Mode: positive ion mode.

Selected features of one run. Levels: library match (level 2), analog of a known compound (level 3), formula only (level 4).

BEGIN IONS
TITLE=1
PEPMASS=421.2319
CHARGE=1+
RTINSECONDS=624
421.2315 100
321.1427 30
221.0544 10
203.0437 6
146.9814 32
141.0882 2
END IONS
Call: Level 2: Tri(butoxyethyl)phosphate | C18H39O7P | [M+Na]+ | CCCCOCCOP(=O)(OCCOCCCC)OCCOCCCC. Compound class: Organic phosphoric acids and derivatives.
Assigned peaks: 141.0882: C6H14NaO2+ | 146.9814: C2H5NaO4P+ | 203.0437: C6H13NaO4P+ | 221.0544: C6H15NaO5P+ | 321.1427: C12H27NaO6P+ | 421.2315: precursor

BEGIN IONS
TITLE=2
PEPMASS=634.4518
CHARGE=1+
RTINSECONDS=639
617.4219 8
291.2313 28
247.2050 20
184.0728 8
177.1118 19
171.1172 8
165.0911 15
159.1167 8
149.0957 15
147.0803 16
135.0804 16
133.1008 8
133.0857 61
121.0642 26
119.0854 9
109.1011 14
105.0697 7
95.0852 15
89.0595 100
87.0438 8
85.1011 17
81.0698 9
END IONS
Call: Level 3: C33H60O10 | [M+NH4]+ | Nonoxynol-9 or isomer | CCCCCCCCCc1ccc(OCCOCCOCCOCCOCCOCCOCCOCCOCCO)cc1. Belongs to Benzenoids > Phenol ethers.
Assigned peaks: 85.1011: C6H13+ | 87.0438: C4H7O2+ | 89.0595: C4H9O2+ | 119.0854: C9H11+ | 121.0642: C8H9O+ | 135.0804: C9H11O+ | 147.0803: C10H11O+ | 149.0957: C10H13O+ | 165.0911: C10H13O2+ | 177.1118: C8H17O4+ | 247.2050: C17H27O+ | 291.2313: C19H31O2+

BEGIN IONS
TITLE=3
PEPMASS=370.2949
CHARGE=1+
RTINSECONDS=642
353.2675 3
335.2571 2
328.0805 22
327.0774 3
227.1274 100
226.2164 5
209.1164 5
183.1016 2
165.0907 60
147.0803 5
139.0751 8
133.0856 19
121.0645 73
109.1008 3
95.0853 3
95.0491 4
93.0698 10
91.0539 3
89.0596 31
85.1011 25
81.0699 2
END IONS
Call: Tentative: MG 18:3 (C21H36O4, [M+NH4]+). Belongs to monoacylglycerol.
Assigned peaks: 85.1011: C6H13+ | 93.0698: C7H9+ | 95.0491: C6H7O+ | 121.0645: C8H9O+ | 139.0751: C8H11O2+ | 147.0803: C10H11O+ | 165.0907: C10H13O2+ | 183.1016: C10H15O3+ | 227.1274: C12H19O4+

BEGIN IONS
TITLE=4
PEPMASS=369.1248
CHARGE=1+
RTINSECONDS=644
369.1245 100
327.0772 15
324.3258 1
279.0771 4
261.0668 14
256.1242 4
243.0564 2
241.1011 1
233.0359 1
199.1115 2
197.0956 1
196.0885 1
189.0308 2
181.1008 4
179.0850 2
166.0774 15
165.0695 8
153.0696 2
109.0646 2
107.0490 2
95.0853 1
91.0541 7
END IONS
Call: Tentative: Tris(4-methylphenyl) phosphate (C21H21O4P, [M+H]+), Cc1ccc(OP(=O)(Oc2ccc(C)cc2)Oc2ccc(C)cc2)cc1, or a close isomer. Ambiguous: Tri-o-tolyl phosphate (Cc1ccccc1OP(=O)(Oc1ccccc1C)Oc1ccccc1C) fits too.
Assigned peaks: 91.0541: C7H7+ | 107.0490: C7H7O+ | 109.0646: C7H9O+ | 153.0696: C12H9+ | 165.0695: C13H9+ | 166.0774: C13H10+• | 179.0850: C14H11+ | 181.1008: C14H13+ | 189.0308: C7H10O4P+ | 197.0956: C14H13O+ | 199.1115: C14H15O+ | 241.1011: C19H13+ | 256.1242: C20H16+• | 261.0668: C14H14O3P+ | 279.0771: C14H16O4P+ (C7H6 lost) | 369.1245: precursor

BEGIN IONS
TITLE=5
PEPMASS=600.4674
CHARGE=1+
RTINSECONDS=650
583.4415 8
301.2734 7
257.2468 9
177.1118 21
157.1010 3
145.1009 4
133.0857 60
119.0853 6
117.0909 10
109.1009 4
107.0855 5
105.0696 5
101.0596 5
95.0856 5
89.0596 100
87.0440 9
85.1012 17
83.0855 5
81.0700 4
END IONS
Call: C30H62O10, [M+NH4]+: Polidocanol or an isomer (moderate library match). CCCCCCCCCCCCOCCOCCOCCOCCOCCOCCOCCOCCOCCO The spectrum does not place double bonds or branches. Belongs to Organic oxygen compounds > Organooxygen compounds.
Assigned peaks: 83.0855: C6H11+ | 85.1012: C6H13+ | 87.0440: C4H7O2+ | 89.0596: C4H9O2+ | 117.0909: C6H13O2+ | 177.1118: C8H17O4+ | 257.2468: C16H33O2+ | 301.2734: C18H37O3+ | 583.4415: C30H63O10+ (NH3 lost)

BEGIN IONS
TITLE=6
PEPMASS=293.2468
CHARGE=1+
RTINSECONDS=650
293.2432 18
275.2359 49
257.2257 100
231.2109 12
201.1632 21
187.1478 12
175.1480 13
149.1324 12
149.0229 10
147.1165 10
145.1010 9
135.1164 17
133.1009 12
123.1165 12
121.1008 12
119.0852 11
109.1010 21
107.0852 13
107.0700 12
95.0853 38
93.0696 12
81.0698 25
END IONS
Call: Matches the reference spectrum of Androstane-3,17-diol. Formula C19H32O2, ion [M+H]+, structure CC12CCC3C(CCC4CC(O)CCC43C)C1CCC2O. Compound class: Lipids and lipid-like molecules > Steroids and steroid derivatives.
Assigned peaks: 81.0698: C6H9+ | 93.0696: C7H9+ | 95.0853: C7H11+ | 107.0852: C8H11+ | 109.1010: C8H13+ | 119.0852: C9H11+ | 123.1165: C9H15+ | 135.1164: C10H15+ | 147.1165: C11H15+ | 149.1324: C11H17+ | 175.1480: C13H19+ | 231.2109: C17H27+ (C2H6O2 lost) | 257.2257: C19H29+ (2 H2O lost) | 275.2359: C19H31O+ (H2O lost)

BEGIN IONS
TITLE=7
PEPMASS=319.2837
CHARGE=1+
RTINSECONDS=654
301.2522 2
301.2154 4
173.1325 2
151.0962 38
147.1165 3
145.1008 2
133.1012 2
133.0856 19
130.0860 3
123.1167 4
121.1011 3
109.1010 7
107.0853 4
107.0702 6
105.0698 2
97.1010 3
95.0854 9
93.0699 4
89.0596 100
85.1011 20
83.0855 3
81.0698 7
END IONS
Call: Tentative: Triethylene Glycol Monododecyl Ether (C18H38O4, [M+H]+), CCCCCCCCCCCCOCCOCCOCCO, or a close isomer. Chain isomers are possible.
Assigned peaks: 85.1011: C6H13+ | 97.1010: C7H13+ | 107.0702: C4H11O3+ | 151.0962: C6H15O4+

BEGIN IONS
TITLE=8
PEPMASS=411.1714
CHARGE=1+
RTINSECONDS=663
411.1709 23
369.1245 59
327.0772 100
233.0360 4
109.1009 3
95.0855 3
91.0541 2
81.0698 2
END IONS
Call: [M+H]+ of C24H27O4P. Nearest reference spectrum Bis(2-isopropylphenyl) phenyl phosphate, CC(C)c1ccccc1OP(=O)(Oc1ccccc1)Oc1ccccc1C(C)C; the fit is partial, so an isomer is as likely.
Assigned peaks: 91.0541: C7H7+ | 233.0360: C12H10O3P+ | 327.0772: C18H16O4P+ (C6H12 lost) | 369.1245: C21H22O4P+ (C3H6 lost) | 411.1709: precursor

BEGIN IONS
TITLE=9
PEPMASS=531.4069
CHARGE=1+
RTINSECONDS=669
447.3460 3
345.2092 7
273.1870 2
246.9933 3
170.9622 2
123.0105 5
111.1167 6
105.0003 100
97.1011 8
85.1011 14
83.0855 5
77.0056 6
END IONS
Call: Level 3: C30H58O5S | [M+H]+ | CCCCCCCCCCCCOC(=O)CCSCCC(=O)OCCCCCCC(O)CCCCC or isomer The spectrum does not place double bonds or branches. (Organic acids and derivatives / Carboxylic acids and derivatives).
Assigned peaks: 77.0056: C2H5OS+ | 83.0855: C6H11+ | 85.1011: C6H13+ | 97.1011: C7H13+ | 105.0003: C3H5O2S+ | 111.1167: C8H15+ | 123.0105: C3H7O3S+ | 273.1870: C15H29O2S+ | 345.2092: C18H33O4S+

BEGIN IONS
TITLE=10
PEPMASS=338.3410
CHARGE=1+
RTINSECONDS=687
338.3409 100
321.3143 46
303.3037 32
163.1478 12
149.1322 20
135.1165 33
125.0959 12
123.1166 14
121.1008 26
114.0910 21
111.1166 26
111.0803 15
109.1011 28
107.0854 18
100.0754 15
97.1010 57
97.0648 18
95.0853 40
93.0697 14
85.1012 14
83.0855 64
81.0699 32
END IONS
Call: [M+H]+ of FA 22:1 amide, C22H43NO; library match, given at the level the spectrum supports. Double-bond position and branching are not determined. Class: fatty acid amide.
Assigned peaks: 81.0699: C6H9+ | 83.0855: C6H11+ | 85.1012: C6H13+ | 93.0697: C7H9+ | 95.0853: C7H11+ | 97.0648: C6H9O+ | 97.1010: C7H13+ | 100.0754: C5H10NO+ | 107.0854: C8H11+ | 109.1011: C8H13+ | 111.0803: C7H11O+ | 111.1166: C8H15+ | 114.0910: C6H12NO+ | 123.1166: C9H15+ | 125.0959: C8H13O+ | 135.1165: C10H15+ | 149.1322: C11H17+ | 163.1478: C12H19+ | 303.3037: C22H39+ (H2O + NH3 lost) | 321.3143: C22H41O+ (NH3 lost) | 338.3409: precursor

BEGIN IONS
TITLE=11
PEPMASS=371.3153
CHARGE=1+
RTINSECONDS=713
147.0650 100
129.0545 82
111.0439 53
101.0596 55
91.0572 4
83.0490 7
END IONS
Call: Tentative: Di(2-ethylhexyl) adipate (C22H42O4, [M+H]+), CCCCC(CC)COC(=O)CCCCC(=O)OCC(CC)CCCC, or a close isomer. Compound class: Lipids and lipid-like molecules / Fatty Acyls.
Assigned peaks: 101.0596: C5H9O2+ | 111.0439: C6H7O2+ | 129.0545: C6H9O3+ | 147.0650: C6H11O4+

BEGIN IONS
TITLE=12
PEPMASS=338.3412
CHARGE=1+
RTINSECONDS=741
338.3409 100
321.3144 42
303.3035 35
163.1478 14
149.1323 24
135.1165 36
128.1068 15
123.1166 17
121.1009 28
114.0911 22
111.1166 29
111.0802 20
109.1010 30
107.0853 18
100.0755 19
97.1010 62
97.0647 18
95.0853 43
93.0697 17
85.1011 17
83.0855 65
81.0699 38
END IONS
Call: [M+H]+ of FA 22:1 amide, C22H43NO; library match, given at the level the spectrum supports. Compound class: fatty acid amide.
Assigned peaks: 81.0699: C6H9+ | 83.0855: C6H11+ | 85.1011: C6H13+ | 93.0697: C7H9+ | 95.0853: C7H11+ | 97.0647: C6H9O+ | 97.1010: C7H13+ | 100.0755: C5H10NO+ | 107.0853: C8H11+ | 109.1010: C8H13+ | 111.0802: C7H11O+ | 111.1166: C8H15+ | 114.0911: C6H12NO+ | 123.1166: C9H15+ | 128.1068: C7H14NO+ | 135.1165: C10H15+ | 149.1323: C11H17+ | 163.1478: C12H19+ | 303.3035: C22H39+ (H2O + NH3 lost) | 321.3144: C22H41O+ (NH3 lost) | 338.3409: precursor

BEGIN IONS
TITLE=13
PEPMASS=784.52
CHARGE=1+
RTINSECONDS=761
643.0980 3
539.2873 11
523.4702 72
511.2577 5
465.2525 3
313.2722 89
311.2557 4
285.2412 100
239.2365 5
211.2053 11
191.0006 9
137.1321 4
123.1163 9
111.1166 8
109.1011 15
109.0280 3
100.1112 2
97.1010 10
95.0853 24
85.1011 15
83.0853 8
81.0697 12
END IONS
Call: sulfoquinovosyldiacylglycerol; SQDG 14:0_16:0; C39H74O12S; [M+NH4]+.
Assigned peaks: 81.0697: C6H9+ | 83.0853: C6H11+ | 85.1011: C6H13+ | 95.0853: C7H11+ | 97.1010: C7H13+ | 109.1011: C8H13+ | 111.1166: C8H15+ | 123.1163: C9H15+ | 191.0006: C6H7O5S+ | 211.2053: C14H27O+ | 239.2365: C16H31O+ | 285.2412: C17H33O3+ | 313.2722: C19H37O3+ | 511.2577: C23H43O10S+ | 523.4702: C33H63O4+ | 539.2873: C25H47O10S+

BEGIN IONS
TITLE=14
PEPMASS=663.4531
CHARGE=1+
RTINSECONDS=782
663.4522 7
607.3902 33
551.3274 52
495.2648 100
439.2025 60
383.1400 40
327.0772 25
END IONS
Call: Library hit: Tris(2,4-di-tert-butylphenyl)phosphate; C42H63O4P; [M+H]+; CC(C)(C)c1ccc(OP(=O)(Oc2ccc(C(C)(C)C)cc2C(C)(C)C)Oc2ccc(C(C)(C)C)cc2C(C)(C)C)c(C(C)(C)C)c1. Class: Organic phosphoric acids and derivatives.
Assigned peaks: 383.1400: C22H24O4P+ | 439.2025: C26H32O4P+ | 495.2648: C30H40O4P+ | 551.3274: C34H48O4P+ | 607.3902: C38H56O4P+ (C4H8 lost) | 663.4522: precursor
